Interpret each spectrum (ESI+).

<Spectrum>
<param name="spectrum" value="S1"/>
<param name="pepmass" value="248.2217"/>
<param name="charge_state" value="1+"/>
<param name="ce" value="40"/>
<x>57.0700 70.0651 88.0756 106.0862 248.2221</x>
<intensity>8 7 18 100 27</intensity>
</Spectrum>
Ion formula C13H30NO3+; adduct and structure open. Likely class: Organonitrogen compounds. RT = 2.9 min.
Peak formulas, by exact mass: 248.2221 = C13H30NO3+ (precursor) | 106.0862 = C4H12NO2+ | 88.0756 = C4H10NO+ | 70.0651 = C4H8N+ | 57.0700 = C4H9+

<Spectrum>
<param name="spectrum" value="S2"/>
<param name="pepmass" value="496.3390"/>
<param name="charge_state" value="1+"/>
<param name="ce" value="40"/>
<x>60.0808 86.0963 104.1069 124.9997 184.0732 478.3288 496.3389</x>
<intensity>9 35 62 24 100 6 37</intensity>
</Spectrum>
lysophosphatidylcholine; LPC 16:0; C24H50NO7P; [M+H]+. Branching and the place of the chain on the backbone are not determined. RT = 2.9 min.
Peak formulas, by exact mass: 496.3389 = C24H51NO7P+ (precursor) | 478.3288 = C24H49NO6P+ | 184.0732 = C5H15NO4P+ | 124.9997 = C2H6O4P+ | 104.1069 = C5H14NO+ | 86.0963 = C5H12N+ | 60.0808 = C3H10N+

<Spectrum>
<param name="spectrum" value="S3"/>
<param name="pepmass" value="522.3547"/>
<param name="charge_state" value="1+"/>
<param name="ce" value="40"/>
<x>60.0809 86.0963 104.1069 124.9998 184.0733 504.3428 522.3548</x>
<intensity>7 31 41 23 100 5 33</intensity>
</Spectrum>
Level 3: LPC 18:1 | C26H52NO7P | [M+H]+. RT = 2.9 min.
Peak formulas, by exact mass: 522.3548 = C26H53NO7P+ (precursor) | 504.3428 = C26H51NO6P+ | 184.0733 = C5H15NO4P+ | 124.9998 = C2H6O4P+ | 104.1069 = C5H14NO+ | 86.0963 = C5H12N+ | 60.0809 = C3H10N+

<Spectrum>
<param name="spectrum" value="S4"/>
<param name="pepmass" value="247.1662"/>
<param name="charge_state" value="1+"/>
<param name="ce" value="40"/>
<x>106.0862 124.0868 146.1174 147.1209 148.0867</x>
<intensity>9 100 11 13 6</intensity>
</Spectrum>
Ion formula C12H19N6+; adduct and structure open. RT = 2.9 min.
Peak formulas, by exact mass: 148.0867 = C8H10N3+ | 124.0868 = C6H10N3+

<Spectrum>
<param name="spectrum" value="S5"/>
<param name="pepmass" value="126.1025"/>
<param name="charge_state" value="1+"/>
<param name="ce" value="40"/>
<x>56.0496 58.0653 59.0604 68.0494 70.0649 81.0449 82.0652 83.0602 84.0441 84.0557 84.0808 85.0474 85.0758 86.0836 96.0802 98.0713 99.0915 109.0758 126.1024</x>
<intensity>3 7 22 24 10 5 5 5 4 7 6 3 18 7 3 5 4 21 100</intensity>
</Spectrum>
Ion formula C6H12N3+; adduct and structure open. RT = 2.9 min.
Peak formulas, by exact mass: 126.1024 = C6H12N3+ (precursor) | 109.0758 = C6H9N2+ | 99.0915 = C5H11N2+ | 98.0713 = C4H8N3+ | 85.0758 = C4H9N2+ | 84.0808 = C5H10N+ | 84.0557 = C3H6N3+ | 83.0602 = C4H7N2+ | 82.0652 = C5H8N+ | 81.0449 = C4H5N2+ | 70.0649 = C4H8N+ | 68.0494 = C4H6N+ | 59.0604 = C2H7N2+ | 58.0653 = C3H8N+ | 56.0496 = C3H6N+

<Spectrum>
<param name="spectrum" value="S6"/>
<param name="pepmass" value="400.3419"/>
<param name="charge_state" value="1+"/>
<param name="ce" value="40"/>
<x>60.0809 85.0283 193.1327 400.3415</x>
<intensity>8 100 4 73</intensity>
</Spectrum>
Ion formula C23H46NO4+; adduct and structure open. Likely class: Fatty Acyls. RT = 2.9 min.
Peak formulas, by exact mass: 400.3415 = C23H46NO4+ (precursor) | 85.0283 = C4H5O2+ | 60.0809 = C3H10N+

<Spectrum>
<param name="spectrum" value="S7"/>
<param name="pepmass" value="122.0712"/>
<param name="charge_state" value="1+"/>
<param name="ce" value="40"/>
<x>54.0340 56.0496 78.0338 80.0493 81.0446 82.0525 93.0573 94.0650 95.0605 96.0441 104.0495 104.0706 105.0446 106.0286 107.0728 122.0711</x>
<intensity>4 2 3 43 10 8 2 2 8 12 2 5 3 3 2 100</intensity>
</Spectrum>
Ion formula C6H8N3+; adduct and structure open. RT = 2.9 min.
Peak formulas, by exact mass: 122.0711 = C6H8N3+ (precursor) | 105.0446 = C6H5N2+ | 95.0605 = C5H7N2+ | 81.0446 = C4H5N2+ | 80.0493 = C5H6N+ | 78.0338 = C5H4N+ | 56.0496 = C3H6N+ | 54.0340 = C3H4N+

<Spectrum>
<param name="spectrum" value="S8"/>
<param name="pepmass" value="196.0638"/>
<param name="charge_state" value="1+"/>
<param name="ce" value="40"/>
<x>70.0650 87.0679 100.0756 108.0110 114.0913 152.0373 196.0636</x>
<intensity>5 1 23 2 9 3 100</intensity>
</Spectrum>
[M+H]+, C6H13NO4S, O=S(=O)(O)CCN1CCOCC1, MES [level 2]. RT = 2.9 min.
Peak formulas, by exact mass: 196.0636 = C6H14NO4S+ (precursor) | 152.0373 = C4H10NO3S+ | 114.0913 = C6H12NO+ | 108.0110 = C2H6NO2S+ | 100.0756 = C5H10NO+ methylene-morpholinium | 70.0650 = C4H8N+

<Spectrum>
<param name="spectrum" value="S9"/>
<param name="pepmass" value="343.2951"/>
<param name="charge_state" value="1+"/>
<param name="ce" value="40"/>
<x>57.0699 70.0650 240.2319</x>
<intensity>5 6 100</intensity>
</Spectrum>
Lauramidopropyl betaine, C19H38N2O3, [M+H]+, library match (level 2). SMILES CCCCCCCCCCCC(=O)NCCC[N+](C)(C)CC(=O)[O-] The spectrum does not place double bonds or branches. RT = 3.0 min.
Peak formulas, by exact mass: 240.2319 = C15H30NO+ | 57.0699 = C4H9+

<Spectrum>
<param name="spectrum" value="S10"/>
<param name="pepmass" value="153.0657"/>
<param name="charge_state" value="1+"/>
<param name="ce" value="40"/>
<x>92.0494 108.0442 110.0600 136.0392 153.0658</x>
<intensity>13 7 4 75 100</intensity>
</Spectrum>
Ion C7H9N2O2+, likely [M+H]+ of C7H8N2O2; structure open. Likely class: Pyridines and derivatives. RT = 3.0 min.
Peak formulas, by exact mass: 153.0658 = C7H9N2O2+ (precursor) | 136.0392 = C7H6NO2+ | 110.0600 = C6H8NO+ | 108.0442 = C6H6NO+ | 92.0494 = C6H6N+
Possible structures for C7H8N2O2 [M+H]+ (probability): N1-Methyl-4-pyridone-3-carboxamide, Cn1ccc(=O)c(C(N)=O)c1 30% | 5-methyl-4-oxo-3H-pyridine-3-carboxamide, CC1=CN=CC(C(N)=O)C1=O 9% | 3-Amino-4-hydroxybenzamide, NC(=O)c1ccc(O)c(N)c1 4% | 6-methyl-4-oxo-1H-pyridine-3-carboxamide, Cc1cc(=O)c(C(N)=O)c[nH]1 3% | 5-amino-2-hydroxybenzamide, NC(=O)c1cc(N)ccc1O 3% | something else 51%

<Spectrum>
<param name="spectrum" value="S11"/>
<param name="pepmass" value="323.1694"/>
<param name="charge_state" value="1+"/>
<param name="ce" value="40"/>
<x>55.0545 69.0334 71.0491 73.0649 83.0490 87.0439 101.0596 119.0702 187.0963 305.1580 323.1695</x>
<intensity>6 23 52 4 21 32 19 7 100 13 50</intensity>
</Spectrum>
Tentative composition C14H27O8+. RT = 3.0 min.
Peak formulas, by exact mass: 323.1695 = C14H27O8+ (precursor) | 305.1580 = C14H25O7+ | 187.0963 = C9H15O4+ | 119.0702 = C5H11O3+ | 101.0596 = C5H9O2+ | 87.0439 = C4H7O2+ | 83.0490 = C5H7O+ | 73.0649 = C4H9O+ | 71.0491 = C4H7O+ | 69.0334 = C4H5O+ | 55.0545 = C4H7+
Possible structures for C14H26O8 [M+H]+ (probability): C=C(C)C(=O)OCC(CO)(CO)COCC(CO)(CO)CO 12% | OCC1(CO)COC(CCC2OCC(CO)(CO)CO2)OC1 (in silico) 3% | something else 85%

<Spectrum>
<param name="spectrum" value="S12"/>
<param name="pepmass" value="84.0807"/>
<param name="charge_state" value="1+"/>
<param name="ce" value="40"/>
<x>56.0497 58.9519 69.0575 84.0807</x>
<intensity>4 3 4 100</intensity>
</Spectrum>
Ion formula C5H10N+; adduct and structure open. RT = 3.0 min.
Peak formulas, by exact mass: 84.0807 = C5H10N+ (precursor) | 56.0497 = C3H6N+
Possible structures for C5H9N [M+H]+ (probability): N,2-dimethylcycloprop-2-en-1-amine, CNC1C=C1C 14% | 1-methyl-1-azaspiro[2.2]pentane, CN1CC12CC2 10% | pent-1-en-3-imine, C=CC(=N)CC 9% | Tetrahydropyridine, C1=CNCCC1 7% | 2-ethenyl-3-methylaziridine, C=CC1NC1C 5% | something else 55%

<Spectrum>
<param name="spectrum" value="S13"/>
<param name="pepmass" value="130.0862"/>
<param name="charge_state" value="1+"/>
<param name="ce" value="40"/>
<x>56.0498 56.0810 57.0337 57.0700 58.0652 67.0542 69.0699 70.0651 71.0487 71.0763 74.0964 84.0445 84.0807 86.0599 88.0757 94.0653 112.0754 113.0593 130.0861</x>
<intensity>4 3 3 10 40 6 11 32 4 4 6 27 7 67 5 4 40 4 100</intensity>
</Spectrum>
Ion formula C6H12NO2+; adduct and structure open. RT = 3.0 min.
Peak formulas, by exact mass: 130.0861 = C6H12NO2+ (precursor) | 113.0593 = C6H9O2+ | 112.0754 = C6H10NO+ | 94.0653 = C6H8N+ | 88.0757 = C4H10NO+ | 86.0599 = C4H8NO+ | 84.0807 = C5H10N+ | 84.0445 = C4H6NO+ | 74.0964 = C4H12N+ | 71.0487 = C4H7O+ | 70.0651 = C4H8N+ | 69.0699 = C5H9+ | 67.0542 = C5H7+ | 58.0652 = C3H8N+ | 57.0700 = C4H9+ | 57.0337 = C3H5O+ | 56.0498 = C3H6N+

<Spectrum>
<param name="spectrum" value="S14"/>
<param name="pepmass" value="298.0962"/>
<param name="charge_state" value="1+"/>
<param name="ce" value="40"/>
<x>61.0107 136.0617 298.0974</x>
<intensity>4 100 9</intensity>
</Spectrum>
Neutral formula C11H15N5O3S ([M+H]+); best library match 5'-methylthioadenosine, SMILES CSCC1OC(n2cnc3c(N)ncnc32)C(O)C1O. (Nucleosides, nucleotides, and analogues > 5-deoxyribonucleosides). RT = 3.0 min.
Peak formulas, by exact mass: 298.0974 = C11H16N5O3S+ (precursor) | 136.0617 = C5H6N5+ protonated adenine | 61.0107 = C2H5S+

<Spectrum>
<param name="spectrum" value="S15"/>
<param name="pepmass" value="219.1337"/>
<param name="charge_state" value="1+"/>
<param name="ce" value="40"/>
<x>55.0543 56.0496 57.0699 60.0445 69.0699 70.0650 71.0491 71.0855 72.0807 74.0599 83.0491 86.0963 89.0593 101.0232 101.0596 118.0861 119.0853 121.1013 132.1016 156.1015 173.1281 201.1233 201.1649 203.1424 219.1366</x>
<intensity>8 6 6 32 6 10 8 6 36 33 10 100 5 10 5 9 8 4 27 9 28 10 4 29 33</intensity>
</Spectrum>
Ion C9H19N2O4+, likely [M+H]+ of C9H18N2O4; structure open. Likely class: Carboxylic acids and derivatives. RT = 3.0 min.
Peak formulas, by exact mass: 201.1233 = C9H17N2O3+ | 173.1281 = C8H17N2O2+ | 156.1015 = C8H14NO2+ | 132.1016 = C6H14NO2+ | 118.0861 = C5H12NO2+ | 101.0596 = C5H9O2+ | 101.0232 = C4H5O3+ | 89.0593 = C4H9O2+ | 86.0963 = C5H12N+ | 83.0491 = C5H7O+ | 74.0599 = C3H8NO+ | 72.0807 = C4H10N+ | 71.0855 = C5H11+ | 71.0491 = C4H7O+ | 70.0650 = C4H8N+ | 69.0699 = C5H9+ | 60.0445 = C2H6NO+ | 57.0699 = C4H9+ | 56.0496 = C3H6N+ | 55.0543 = C4H7+

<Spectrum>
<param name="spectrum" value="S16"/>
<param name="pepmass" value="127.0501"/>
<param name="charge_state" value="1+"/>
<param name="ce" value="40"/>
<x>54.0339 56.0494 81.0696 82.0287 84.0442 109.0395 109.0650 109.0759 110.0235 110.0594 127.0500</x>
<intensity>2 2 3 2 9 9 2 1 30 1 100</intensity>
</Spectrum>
Thymine, C5H6N2O2, [M+H]+, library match (level 2). SMILES Cc1cnc(O)nc1O. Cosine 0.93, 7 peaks. RT = 3.0 min.
Peak formulas, by exact mass: 127.0500 = C5H7N2O2+ (precursor) | 110.0235 = C5H4NO2+ | 109.0395 = C5H5N2O+ | 84.0442 = C4H6NO+ | 82.0287 = C4H4NO+ | 56.0494 = C3H6N+ | 54.0339 = C3H4N+

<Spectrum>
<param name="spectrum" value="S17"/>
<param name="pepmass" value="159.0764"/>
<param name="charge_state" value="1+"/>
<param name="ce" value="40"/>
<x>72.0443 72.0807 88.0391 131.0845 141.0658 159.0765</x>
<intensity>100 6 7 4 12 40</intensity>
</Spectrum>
Ion formula C6H11N2O3+; adduct and structure open. RT = 3.0 min.
Peak formulas, by exact mass: 159.0765 = C6H11N2O3+ (precursor) | 141.0658 = C6H9N2O2+ | 88.0391 = C3H6NO2+ | 72.0807 = C4H10N+ | 72.0443 = C3H6NO+

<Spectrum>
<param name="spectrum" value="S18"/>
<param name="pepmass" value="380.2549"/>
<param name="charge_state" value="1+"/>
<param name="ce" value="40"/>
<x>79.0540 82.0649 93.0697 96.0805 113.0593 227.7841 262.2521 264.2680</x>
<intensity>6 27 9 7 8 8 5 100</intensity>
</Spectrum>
C18H38NO5P, seen as [M+H]+: SPBP 18:1;O2. (sphingoid base phosphate). RT = 3.0 min.
Peak formulas, by exact mass: 96.0805 = C6H10N+ | 93.0697 = C7H9+ | 82.0649 = C5H8N+ | 79.0540 = C6H7+

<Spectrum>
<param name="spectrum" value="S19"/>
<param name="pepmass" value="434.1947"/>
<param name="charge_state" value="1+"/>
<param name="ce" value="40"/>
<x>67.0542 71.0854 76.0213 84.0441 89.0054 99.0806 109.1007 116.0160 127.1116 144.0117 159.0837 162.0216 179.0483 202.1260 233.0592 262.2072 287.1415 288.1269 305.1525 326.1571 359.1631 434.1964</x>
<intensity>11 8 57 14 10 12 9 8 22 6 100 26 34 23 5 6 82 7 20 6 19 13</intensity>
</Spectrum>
Ion C18H32N3O7S+, likely [M+H]+ of C18H31N3O7S; structure open. RT = 3.0 min.
Peak formulas, by exact mass: 434.1964 = C18H32N3O7S+ (precursor) | 359.1631 = C16H27N2O5S+ | 305.1525 = C13H25N2O4S+ | 288.1269 = C13H22NO4S+ | 287.1415 = C13H23N2O3S+ | 202.1260 = C10H20NOS+ | 162.0216 = C5H8NO3S+ | 159.0837 = C8H15OS+ | 144.0117 = C5H6NO2S+ | 127.1116 = C8H15O+ | 116.0160 = C4H6NOS+ | 109.1007 = C8H13+ | 99.0806 = C6H11O+ | 89.0054 = C3H5OS+ | 84.0441 = C4H6NO+ | 76.0213 = C2H6NS+ | 71.0854 = C5H11+ | 67.0542 = C5H7+
Possible structures for C18H31N3O7S [M+H]+ (probability): CCCCCC(=O)CCSCC(NC(=O)CCC(N)C(=O)O)C(=O)NCC(=O)O (in silico) 21% | something else 79%

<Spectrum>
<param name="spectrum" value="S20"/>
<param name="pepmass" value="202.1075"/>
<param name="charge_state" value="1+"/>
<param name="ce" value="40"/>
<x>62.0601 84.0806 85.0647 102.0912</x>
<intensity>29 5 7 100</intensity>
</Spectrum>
Ion formula C9H16NO4+; adduct and structure open. RT = 3.0 min.
Peak formulas, by exact mass: 102.0912 = C5H12NO+ | 85.0647 = C5H9O+ | 84.0806 = C5H10N+ | 62.0601 = C2H8NO+

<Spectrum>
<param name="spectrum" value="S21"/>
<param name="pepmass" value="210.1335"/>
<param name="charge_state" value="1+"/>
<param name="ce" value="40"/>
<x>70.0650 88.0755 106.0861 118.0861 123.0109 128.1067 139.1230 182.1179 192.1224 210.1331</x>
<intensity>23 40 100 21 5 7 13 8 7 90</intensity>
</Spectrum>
Ion formula C8H20NO5+; adduct and structure open. RT = 3.0 min.
Peak formulas, by exact mass: 210.1331 = C8H20NO5+ (precursor) | 192.1224 = C8H18NO4+ | 128.1067 = C7H14NO+ | 118.0861 = C5H12NO2+ | 106.0861 = C4H12NO2+ | 88.0755 = C4H10NO+ | 70.0650 = C4H8N+

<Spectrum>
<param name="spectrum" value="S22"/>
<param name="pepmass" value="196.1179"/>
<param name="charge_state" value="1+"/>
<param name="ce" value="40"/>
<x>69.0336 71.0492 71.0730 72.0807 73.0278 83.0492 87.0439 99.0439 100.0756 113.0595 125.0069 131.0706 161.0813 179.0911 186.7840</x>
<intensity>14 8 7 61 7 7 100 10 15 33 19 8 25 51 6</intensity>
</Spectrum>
Ion formula C7H18NO5+; adduct and structure open. RT = 3.0 min.
Peak formulas, by exact mass: 179.0911 = C7H15O5+ | 161.0813 = C7H13O4+ | 131.0706 = C6H11O3+ | 113.0595 = C6H9O2+ | 99.0439 = C5H7O2+ | 87.0439 = C4H7O2+ | 83.0492 = C5H7O+ | 73.0278 = C3H5O2+ | 71.0492 = C4H7O+ | 69.0336 = C4H5O+

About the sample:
Instrument: Thermo Q Exactive HF-X Orbitrap
Study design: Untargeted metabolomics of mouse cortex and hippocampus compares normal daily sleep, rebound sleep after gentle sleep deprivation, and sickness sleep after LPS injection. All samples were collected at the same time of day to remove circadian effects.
This injection: method: data-dependent MS/MS, positive mode; run type: pooled QC; material: Brain; chromatography: HILIC; SeQuant ZIC- pHILIC (150 x 2.1mm,5um)
Title: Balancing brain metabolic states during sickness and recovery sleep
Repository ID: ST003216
